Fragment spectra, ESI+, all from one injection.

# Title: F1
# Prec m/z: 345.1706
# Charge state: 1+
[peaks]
'197.1321' '5.8' = C15H17+
'199.1473' '9.3' = C15H19+
'211.1476' '8.4' = C16H19+
'221.1322' '4.9' = C17H17+
'239.1428' '18.3' = C17H19O+
'243.1016' '3.5'
'243.1383' '2.5'
'255.1380' '3.4'
'257.1537' '7.6' = C17H21O2+ (C3H4O3 lost)
'267.1379' '12.6' = C18H19O2+ (C2H6O3 lost)
'269.1172' '8.7' = C17H17O3+ (C3H8O2 lost)
'271.0963' '3.0'
'271.1311' '6.5' = C17H19O3+ (C3H6O2 lost)
'271.1685' '6.4' = C18H23O2+ (C2H2O3 lost)
'285.1487' '20.8' = C18H21O3+ (C2H4O2 lost)
'295.1322' '4.4' = C19H19O3+ (CH6O2 lost)
'299.1644' '16.7' = C19H23O3+ (CH2O2 lost)
'313.1439' '100.0' = C19H21O4+ (CH4O lost)
'313.2320' '3.0'
'314.1463' '3.9'
'327.1592' '8.0' = C20H23O4+ (H2O lost)
'345.1694' '31.4' = precursor
//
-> Best ion formula, uncertain: C20H25O5+. Estimated probability 0.80. It comes off at 2.5 min.

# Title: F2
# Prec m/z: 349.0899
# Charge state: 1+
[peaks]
'85.0290' '1.4' = C4H5O2+
'97.0263' '0.8'
'138.0888' '0.7'
'185.0416' '21.6' = C6H10NaO5+
'185.1088' '0.6'
'187.0363' '22.2' = C9H8NaO3+
'188.0395' '2.0'
'217.8277' '0.5'
'337.9737' '0.8'
'347.1951' '0.6'
'349.0894' '100.0' = precursor
//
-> Ion C15H18NaO8+, likely [M+Na]+ of C15H18O8; structure open. Estimated probability 0.98. It comes off at 1.3 min.
Possible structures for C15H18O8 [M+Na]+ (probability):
  O=C(C=Cc1ccccc1O)OC1OC(CO)C(O)C(O)C1O (8%)
  O=C(O)C=Cc1ccccc1OC1OC(CO)C(O)C(O)C1O (5%)
  O=C(O)C=Cc1ccc(OC2OC(CO)C(O)C(O)C2O)cc1 (5%)
  Coumaroyl Hexoside, O=C(C=Cc1ccc(O)cc1)OC1OC(CO)C(O)C(O)C1O (5%)
  other (77%)

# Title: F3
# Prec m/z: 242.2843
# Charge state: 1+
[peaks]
'41.0384' '7.3' = C3H5+
'43.0535' '21.7' = C3H7+
'55.0173' '67.3'
'55.0463' '2.6'
'55.0554' '2.8'
'55.0643' '1.9'
'57.0697' '100.0' = C4H9+
'62.9435' '6.0'
'71.0478' '13.8'
'71.0850' '57.7' = C5H11+
'85.1014' '27.6' = C6H13+
'113.0583' '17.7'
'124.8436' '1.3'
'141.0647' '13.9'
'141.0944' '1.3'
'157.0763' '8.3'
'191.7910' '2.4'
'242.2823' '16.7' = precursor
//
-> Composition C16H36N+; not identified further. Class: Organonitrogen compounds. Estimated probability 1.00. It comes off at 2.0 min.

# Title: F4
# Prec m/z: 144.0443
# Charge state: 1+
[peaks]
'43.0169' '8.4'
'44.0117' '2.1'
'52.0181' '9.4' = C3H2N+ (C6H4O lost)
'56.0478' '5.8'
'60.9851' '2.7'
'62.0145' '16.4'
'63.0220' '84.8' = C5H3+ (C4H3NO lost)
'63.0629' '2.4'
'65.0386' '11.1'
'65.0700' '1.6'
'70.0636' '13.8'
'88.0178' '4.0'
'89.0379' '100.0' = C7H5+ (C2HNO lost)
'89.0853' '2.2'
'90.0335' '9.6' = C6H4N+ (C3H2O lost)
'99.0214' '7.0'
'100.0165' '4.8'
'134.8921' '2.1'
//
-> Best ion formula, uncertain: C9H6NO+. Possibly formed in the source. Estimated probability 0.87. It comes off at 1.3 min.

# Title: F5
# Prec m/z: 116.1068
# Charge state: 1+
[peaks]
'41.0378' '14.5' = C3H5+ (C3H9NO lost)
'41.0496' '1.9'
'43.0168' '15.2' = C2H3O+ (C4H11N lost)
'43.0527' '1.4'
'56.9639' '3.2'
'57.0697' '58.3' = C4H9+ (C2H5NO lost)
'60.0440' '84.4' = C2H6NO+ (C4H8 lost)
'60.0923' '1.0'
'70.0645' '86.4' = C4H8N+ (C2H6O lost)
'72.9868' '4.3'
'86.0153' '1.7'
'116.1069' '100.0' = precursor
//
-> Composition C6H14NO+; not identified further. Estimated probability 1.00. It comes off at 1.3 min.

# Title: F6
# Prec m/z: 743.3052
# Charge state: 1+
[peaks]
'214.0237' '5.0'
'215.0312' '5.4' = C10H8NaO4+
'351.1199' '13.9'
'365.1351' '2.7'
'383.1461' '100.0'
'383.2401' '16.4'
'384.1507' '4.2'
//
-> Composition C40H48NaO12+; not identified further. Estimated probability 0.98. It comes off at 2.1 min.

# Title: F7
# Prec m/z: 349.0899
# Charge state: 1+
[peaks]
'45.0328' '3.1'
'61.0293' '4.7' = C2H5O2+
'69.0339' '10.2' = C4H5O+
'71.0480' '4.0'
'85.0284' '20.0' = C4H5O2+
'87.0450' '8.6' = C4H7O2+
'91.0391' '7.4' = C3H7O3+
'93.0684' '4.1'
'97.0271' '9.7'
'99.0449' '3.5'
'107.0853' '4.4' = C8H11+
'171.0806' '3.1'
'173.0965' '12.6' = C12H13O+
'185.0419' '100.0' = C6H10NaO5+
'185.1050' '3.3'
'187.0367' '71.3' = C9H8NaO3+
'188.0717' '4.7'
'203.0523' '8.7' = C6H12NaO6+
'224.1060' '3.3'
'229.1202' '3.1'
'314.1013' '3.7'
'349.0886' '43.8' = precursor
//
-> Ion C15H18NaO8+, likely [M+Na]+ of C15H18O8; structure open. Estimated probability 0.92. It comes off at 1.4 min.
Possible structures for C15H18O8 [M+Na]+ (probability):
  O=C(O)C(=Cc1ccccc1)OC1OC(CO)C(O)C(O)C1O (33%)
  O=C(O)C=Cc1ccccc1OC1OC(CO)C(O)C(O)C1O (6%)
  other (61%)

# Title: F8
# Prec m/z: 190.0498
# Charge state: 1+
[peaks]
'62.0148' '1.3'
'63.0226' '4.6' = C5H3+
'68.0123' '1.1'
'72.9852' '1.8'
'75.0221' '4.7'
'88.0161' '1.8'
'89.0381' '100.0' = C7H5+
'89.0851' '3.2'
'89.0980' '1.6'
'90.0328' '1.2' = C6H4N+
'98.0127' '1.4'
'101.0377' '2.4' = C8H5+ (C2H3NO3 lost)
'116.0491' '76.8' = C8H6N+ (C2H2O3 lost)
'116.1037' '2.3'
'117.0537' '2.4'
'128.0606' '1.3'
'130.0651' '1.9'
'131.0695' '1.7'
'144.0443' '30.0' = C9H6NO+ (CH2O2 lost)
//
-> [M+H]+, C10H7NO3, O=C(O)c1cc(=O)c2ccccc2[nH]1, Kynurenic acid [level 2]. It comes off at 1.3 min.

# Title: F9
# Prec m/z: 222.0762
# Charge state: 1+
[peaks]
'67.0526' '5.6'
'76.9820' '2.7'
'77.0376' '7.7' = C6H5+
'77.1124' '2.8'
'78.0322' '9.4'
'93.0565' '4.6'
'103.0538' '11.2' = C8H7+
'104.0486' '12.4' = C7H6N+
'105.0692' '7.9' = C8H9+
'105.0826' '2.5'
'128.0497' '56.6' = C9H6N+ (C2H6O4 lost)
'128.1010' '1.7'
'130.0647' '100.0' = C9H8N+ (C2H4O4 lost)
'130.1264' '3.4'
'132.0428' '29.6'
'135.0612' '6.3'
'137.0152' '1.3'
'142.8687' '1.6'
'188.9355' '3.4'
'188.9506' '1.0'
//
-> Ion C11H12NO4+, likely [M+H]+ of C11H11NO4; structure open. Estimated probability 0.93. It comes off at 1.4 min.
Possible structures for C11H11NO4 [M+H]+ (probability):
  1,2,3,4-tetrahydroquinoline-2,4-dicarboxylic acid, O=C(O)C1CC(C(=O)O)c2ccccc2N1 (6%)
  O=C(O)C(O)CC1C(=O)Nc2ccccc21 (in silico) (4%)
  other (90%)

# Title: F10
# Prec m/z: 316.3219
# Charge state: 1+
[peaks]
'41.0379' '26.3' = C3H5+
'42.0327' '19.5' = C2H4N+
'43.0177' '5.2' = C2H3O+
'43.0537' '82.6' = C3H7+
'44.0485' '19.4' = C2H6N+
'45.0334' '5.3' = C2H5O+
'55.0543' '3.5'
'57.0695' '100.0' = C4H9+
'58.0715' '4.4'
'60.0437' '9.5' = C2H6NO+
'62.0595' '5.1' = C2H8NO+
'70.0646' '64.7' = C4H8N+
'71.0855' '27.3' = C5H11+
'74.0582' '3.4'
'82.0411' '5.0'
'88.0755' '61.2' = C4H10NO+
'106.0857' '6.3' = C4H12NO2+
'116.9073' '5.2'
'181.0967' '3.6'
'182.1022' '3.7'
'185.1060' '3.4'
'298.3065' '3.6'
//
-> Ion C19H42NO2+, likely [M+H]+ of C19H41NO2; structure open. Estimated probability 0.93. It comes off at 1.9 min.
Possible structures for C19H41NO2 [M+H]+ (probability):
  2-[2-hydroxyethyl(pentadecyl)amino]ethanol, CCCCCCCCCCCCCCCN(CCO)CCO (44%)
  2-[2-hydroxyethyl(13-methyltetradecyl)amino]ethanol, CC(C)CCCCCCCCCCCCN(CCO)CCO (4%)
  other (52%)

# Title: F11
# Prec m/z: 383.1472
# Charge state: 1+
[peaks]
'192.1136' '1.3'
'214.0229' '8.6'
'215.0313' '27.7' = C10H8NaO4+
'231.0252' '1.9'
'325.1044' '1.8'
'337.1049' '2.4'
'339.1597' '1.2'
'351.1205' '100.0' = C19H20NaO5+ (CH4O lost)
'351.2143' '3.6'
'352.1233' '4.9'
'365.1362' '7.0' = C20H22NaO5+ (H2O lost)
'383.1466' '60.4' = precursor
//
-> Ion C20H24NaO6+, likely [M+Na]+ of C20H24O6; structure open. Estimated probability 0.97. It comes off at 2.1 min.

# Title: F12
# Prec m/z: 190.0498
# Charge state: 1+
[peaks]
'63.0225' '5.4' = C5H3+
'65.0375' '1.7' = C5H5+
'89.0385' '100.0' = C7H5+
'89.0846' '3.4'
'90.0342' '1.5' = C6H4N+
'101.0388' '2.4' = C8H5+ (C2H3NO3 lost)
'116.0493' '73.1' = C8H6N+ (C2H2O3 lost)
'116.1036' '3.0'
'126.0332' '1.5'
'144.0439' '18.0' = C9H6NO+ (CH2O2 lost)
//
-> Kynurenic acid, C10H7NO3, [M+H]+, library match (level 2). SMILES O=C(O)c1cc(=O)c2ccccc2[nH]1 Regioisomers cannot be ruled out by MS2. It comes off at 1.3 min.

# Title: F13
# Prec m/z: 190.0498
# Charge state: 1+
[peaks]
'41.0369' '1.3'
'63.0227' '5.8' = C5H3+
'65.0386' '2.2' = C5H5+
'89.0383' '100.0' = C7H5+
'89.0859' '3.5'
'89.0974' '2.0'
'90.0385' '1.6'
'101.0382' '4.0' = C8H5+ (C2H3NO3 lost)
'116.0490' '82.9' = C8H6N+ (C2H2O3 lost)
'116.1028' '2.9'
'126.0327' '2.3'
'144.0439' '23.3' = C9H6NO+ (CH2O2 lost)
//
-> Kynurenic acid, C10H7NO3, [M+H]+, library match (level 2). SMILES O=C(O)c1cc(=O)c2ccccc2[nH]1. It comes off at 1.2 min.

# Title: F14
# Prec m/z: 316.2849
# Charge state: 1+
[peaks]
'57.0702' '0.6' = C4H9+
'60.0443' '10.9' = C2H6NO+
'88.0758' '0.8' = C4H10NO+
'106.0862' '2.2' = C4H12NO2+
'134.0802' '0.6' = C5H12NO3+
'256.2637' '4.2' = C16H34NO+ (C2H4O2 lost)
'280.2639' '4.4' = C18H34NO+ (2 H2O lost)
'298.2748' '5.2' = C18H36NO2+ (H2O lost)
'316.2849' '100.0' = precursor
//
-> Ion C18H38NO3+, likely [M+H]+ of C18H37NO3; structure open. Estimated probability 0.81. It comes off at 1.7 min.
Possible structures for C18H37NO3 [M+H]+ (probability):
  2-(hydroxymethyl)-5-tridecylpyrrolidine-3,4-diol, CCCCCCCCCCCCCC1NC(CO)C(O)C1O (10%)
  other (90%)

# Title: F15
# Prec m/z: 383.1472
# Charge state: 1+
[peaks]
'93.0299' '1.6'
'106.0390' '1.2'
'109.0244' '1.3'
'123.0402' '1.5'
'159.0758' '1.2'
'197.0194' '1.7'
'212.0435' '7.0'
'214.0235' '33.8' = C10H7NaO4+•
'215.0312' '43.1' = C10H8NaO4+
'216.0346' '1.4'
'227.0301' '1.6'
'265.0816' '1.7'
'267.1000' '4.4'
'279.0995' '6.4'
'281.0764' '1.7'
'295.0933' '3.3'
'296.1024' '1.5'
'337.1062' '1.3'
'351.1205' '100.0' = C19H20NaO5+ (CH4O lost)
'351.2129' '3.3'
'352.1241' '5.5'
'383.1498' '2.0' = precursor
//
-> Ion C20H24NaO6+, likely [M+Na]+ of C20H24O6; structure open. Estimated probability 0.95. It comes off at 2.1 min.

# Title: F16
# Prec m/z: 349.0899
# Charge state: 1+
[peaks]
'85.0276' '20.4' = C4H5O2+
'87.0415' '12.3'
'107.0536' '6.6'
'107.0852' '16.1' = C8H11+
'109.0284' '23.5' = C6H5O2+
'109.9931' '1.9'
'123.9089' '5.1'
'127.0392' '40.1' = C6H7O3+
'136.0757' '21.0'
'152.0792' '11.5'
'159.0786' '15.8' = C9H12NaO+
'169.0132' '6.4' = C7H5O5+
'185.0418' '100.0' = C6H10NaO5+
'185.1077' '3.7'
'185.1974' '3.3'
'187.0366' '32.8' = C9H8NaO3+
'187.0732' '2.8'
'190.0483' '7.4'
'226.1216' '19.7'
'226.1608' '2.1'
'244.0953' '10.0' = C11H16O6+•
'349.0887' '60.6' = precursor
//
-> Ion C15H18NaO8+, likely [M+Na]+ of C15H18O8; structure open. Estimated probability 1.00. It comes off at 1.2 min.
Possible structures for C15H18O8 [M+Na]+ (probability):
  O=C(O)C=Cc1ccccc1OC1OC(CO)C(O)C(O)C1O (30%)
  O=C(O)C(=Cc1ccccc1)OC1OC(CO)C(O)C(O)C1O (10%)
  O=C(O)C=Cc1ccc(OC2OC(CO)C(O)C(O)C2O)cc1 (4%)
  Coumaroyl Hexoside, O=C(C=Cc1ccc(O)cc1)OC1OC(CO)C(O)C(O)C1O (3%)
  other (53%)

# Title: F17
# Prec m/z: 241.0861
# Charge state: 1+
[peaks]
'77.0380' '16.9' = C6H5+ phenyl
'105.0333' '18.8' = C7H5O+ benzoyl
'127.0541' '7.7' = C10H7+
'151.0542' '19.8' = C12H7+ (C3H6O3 lost)
'152.0621' '100.0' = C12H8+•
'152.1222' '3.1'
'153.0696' '37.2' = C12H9+ (C3H4O3 lost)
'153.1297' '1.1'
'209.0592' '9.8' = C14H9O2+ (CH4O lost)
//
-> Methyl 2-benzoylbenzoate, C15H12O3, [M+H]+, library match (level 2). SMILES COC(=O)c1ccccc1C(=O)c1ccccc1 No standard was run, so an isomer is possible. It comes off at 2.2 min.

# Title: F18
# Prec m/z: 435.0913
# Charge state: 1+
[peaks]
'71.0491' '3.8'
'120.0801' '5.7'
'126.9995' '11.9' = C3H4NaO4+
'145.0514' '4.6'
'161.0678' '3.8'
'167.0300' '7.7' = C6H8NaO4+
'185.0400' '5.6'
'187.0374' '36.3'
'211.0597' '6.4' = C10H11O5+
'227.0519' '20.0' = C8H12NaO6+
'271.0436' '100.0'
'271.1253' '2.9'
'272.0627' '19.2'
'273.0662' '39.9'
'289.0514' '17.1' = C9H14NaO9+
'349.0884' '3.6'
'389.2479' '3.3'
'391.1005' '21.2' = C17H20NaO9+ (CO2 lost)
'399.1064' '3.0'
'403.1476' '4.6'
'415.4986' '4.0'
'435.0907' '95.4' = precursor
//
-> Ion C18H20NaO11+, likely [M+Na]+ of C18H20O11; structure open. Estimated probability 0.94. It comes off at 1.5 min.

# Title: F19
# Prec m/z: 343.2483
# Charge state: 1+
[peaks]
'41.0373' '30.2'
'43.0172' '19.0' = C2H3O+
'43.0536' '46.1' = C3H7+
'55.0534' '60.8' = C4H7+
'57.0327' '33.0' = C3H5O+
'57.0690' '54.2' = C4H9+
'67.0533' '52.9' = C5H7+
'69.0692' '50.6' = C5H9+
'71.0850' '15.9' = C5H11+
'77.0379' '63.1' = C6H5+
'79.0540' '30.5' = C6H7+
'81.0693' '26.2' = C6H9+
'83.0847' '39.3' = C6H11+
'91.0535' '45.7' = C7H7+
'93.0691' '100.0' = C7H9+
'95.0851' '30.6' = C7H11+
'97.0636' '12.9' = C6H9O+
'107.0853' '15.5' = C8H11+
'109.1007' '19.5' = C8H13+
'133.0286' '50.5' = C8H5O2+
'178.0249' '27.1'
'193.0484' '34.7'
//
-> Composition C19H35O5+; not identified further. Another ion of the same compound would help confirm this. Estimated probability 0.92. It comes off at 2.1 min.

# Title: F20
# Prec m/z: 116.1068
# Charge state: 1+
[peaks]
'41.0375' '8.3' = C3H5+ (C3H9NO lost)
'43.0173' '10.6' = C2H3O+ (C4H11N lost)
'55.0542' '1.4'
'57.0696' '53.6' = C4H9+ (C2H5NO lost)
'60.0442' '100.0' = C2H6NO+ (C4H8 lost)
'60.0818' '3.4'
'70.0647' '16.8' = C4H8N+ (C2H6O lost)
'89.0382' '2.1'
'98.0950' '1.2'
'116.1072' '58.1' = precursor
//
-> Composition C6H14NO+; not identified further. Estimated probability 1.00. It comes off at 1.2 min.

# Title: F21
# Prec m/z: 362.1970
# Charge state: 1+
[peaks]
'197.1320' '19.5' = C15H17+
'205.1216' '6.3' = C13H17O2+
'211.1479' '16.0' = C16H19+
'239.1432' '35.2' = C17H19O+
'242.1250' '4.1'
'257.1530' '7.3' = C17H21O2+
'267.1380' '16.4' = C18H19O2+ (C2H9NO3 lost)
'271.1692' '89.6' = C18H23O2+ (C2H5NO3 lost)
'272.1735' '3.9'
'284.1357' '7.0'
'285.1482' '13.7' = C18H21O3+ (C2H7NO2 lost)
'286.1508' '4.3'
'299.1638' '40.2' = C19H23O3+ (CH5NO2 lost)
'300.1303' '4.6'
'312.1588' '3.7' = C19H22NO3+ (CH6O2 lost)
'313.1433' '37.5' = C19H21O4+ (CH7NO lost)
'316.1905' '27.0' = C19H26NO3+ (CH2O2 lost)
'317.1748' '12.3' = C19H25O4+ (CH3NO lost)
'327.1591' '41.1' = C20H23O4+ (H2O + NH3 lost)
'330.1703' '8.4' = C19H24NO4+ (CH4O lost)
'345.1700' '26.4' = C20H25O5+ (NH3 lost)
'362.1959' '100.0' = precursor
//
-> Composition C20H28NO5+; not identified further. Estimated probability 0.99. It comes off at 1.8 min.

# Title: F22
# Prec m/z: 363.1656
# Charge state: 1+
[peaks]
'85.0272' '7.3' = C4H5O2+
'103.0385' '14.4' = C4H7O3+
'109.0285' '23.6' = C6H5O2+
'109.1005' '8.8' = C8H13+
'127.0385' '38.1' = C6H7O3+
'137.0952' '29.4' = C9H13O+
'143.0874' '3.0'
'145.0486' '4.0'
'155.1059' '21.7' = C9H15O2+
'165.0909' '100.0' = C10H13O2+
'165.1546' '3.3'
'169.0104' '3.0'
'177.0548' '4.9' = C10H9O3+
'183.1022' '75.0' = C10H15O3+
'187.0601' '4.8' = C8H11O5+
'201.1125' '6.4' = C10H17O4+
'253.0703' '4.4'
'303.1223' '11.0'
'309.1330' '8.5' = C16H21O6+ (3 H2O lost)
'327.1436' '71.1' = C16H23O7+ (2 H2O lost)
'328.1464' '8.8'
'345.1546' '36.2' = C16H25O8+ (H2O lost)
//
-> Composition C16H27O9+; not identified further. Estimated probability 0.95. It comes off at 1.4 min.

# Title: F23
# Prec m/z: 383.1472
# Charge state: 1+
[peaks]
'175.1097' '3.6'
'177.0891' '2.5'
'192.1107' '2.4'
'197.0197' '2.0'
'199.0342' '1.9'
'212.0453' '7.9'
'214.0238' '96.0' = C10H7NaO4+•
'215.0315' '53.6' = C10H8NaO4+
'226.0590' '2.5'
'227.0300' '2.9'
'265.0831' '3.1'
'267.0992' '10.1'
'279.0983' '6.2' = C16H16NaO3+
'281.0757' '1.9'
'295.0936' '8.6' = C16H16NaO4+ (C4H8O2 lost)
'296.1020' '39.0'
'297.1058' '3.4'
'325.1046' '4.2'
'351.1203' '46.3' = C19H20NaO5+ (CH4O lost)
'352.1250' '2.5'
'365.1356' '6.1' = C20H22NaO5+ (H2O lost)
'383.1464' '100.0' = precursor
//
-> Ion C20H24NaO6+, likely [M+Na]+ of C20H24O6; structure open. Estimated probability 0.98. It comes off at 2.1 min.

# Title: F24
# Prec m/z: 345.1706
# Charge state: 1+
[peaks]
'197.1320' '16.5' = C15H17+
'211.1477' '13.9' = C16H19+
'225.1266' '6.1' = C16H17O+
'239.1432' '55.9' = C17H19O+
'243.1380' '9.2' = C16H19O2+
'249.1147' '11.1'
'255.1367' '5.4' = C17H19O2+ (C3H6O3 lost)
'257.1530' '43.8' = C17H21O2+ (C3H4O3 lost)
'267.1378' '26.3' = C18H19O2+ (C2H6O3 lost)
'269.1165' '14.4' = C17H17O3+ (C3H8O2 lost)
'271.1330' '82.9' = C17H19O3+ (C3H6O2 lost)
'271.1688' '40.2' = C18H23O2+ (C2H2O3 lost)
'281.1549' '4.7' = C19H21O2+ (CH2O2 + H2O lost)
'285.1482' '51.3' = C18H21O3+ (C2H4O2 lost)
'299.1644' '26.9' = C19H23O3+ (CH2O2 lost)
'301.1801' '4.9' = C19H25O3+ (CO2 lost)
'303.1582' '14.1' = C18H23O4+ (C2H2O lost)
'313.1438' '100.0' = C19H21O4+ (CH4O lost)
'314.1476' '5.2'
'317.1750' '35.5' = C19H25O4+ (CO lost)
'327.1583' '15.3' = C20H23O4+ (H2O lost)
'345.1696' '79.3' = precursor
//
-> Best ion formula, uncertain: C20H25O5+. Estimated probability 0.80. It comes off at 2.4 min.

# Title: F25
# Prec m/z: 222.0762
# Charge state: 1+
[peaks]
'91.0526' '14.2'
'95.0853' '4.8'
'120.0796' '14.6' = C8H10N+
'120.1104' '1.7'
'129.0703' '2.8'
'130.0663' '29.4'
'131.0665' '5.7'
'132.0431' '7.1' = C8H6NO+ (C3H6O3 lost)
'132.0680' '1.0'
'139.9641' '5.5'
'146.0587' '14.6' = C9H8NO+ (C2H4O3 lost)
'148.0745' '25.9' = C9H10NO+ (C2H2O3 lost)
'170.1980' '1.0'
'176.0698' '100.0' = C10H10NO2+ (CH2O2 lost)
'176.1541' '1.3'
'204.0669' '5.6'
'204.1833' '3.9'
'222.0748' '16.5' = precursor
//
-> Ion C11H12NO4+, likely [M+H]+ of C11H11NO4; structure open. Estimated probability 0.91. It comes off at 1.4 min.
Possible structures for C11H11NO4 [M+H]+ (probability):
  1,2,3,4-tetrahydroisoquinoline-1,3-dicarboxylic acid, O=C(O)C1Cc2ccccc2C(C(=O)O)N1 (48%)
  2-(oxaldehydoylamino)-3-phenylpropanoic acid, O=CC(=O)NC(Cc1ccccc1)C(=O)O (4%)
  other (48%)

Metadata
Source: Thapsia garganica
Preparation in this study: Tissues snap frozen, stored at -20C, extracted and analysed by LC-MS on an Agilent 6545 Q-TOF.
Study: Thapsia Chemical Defense
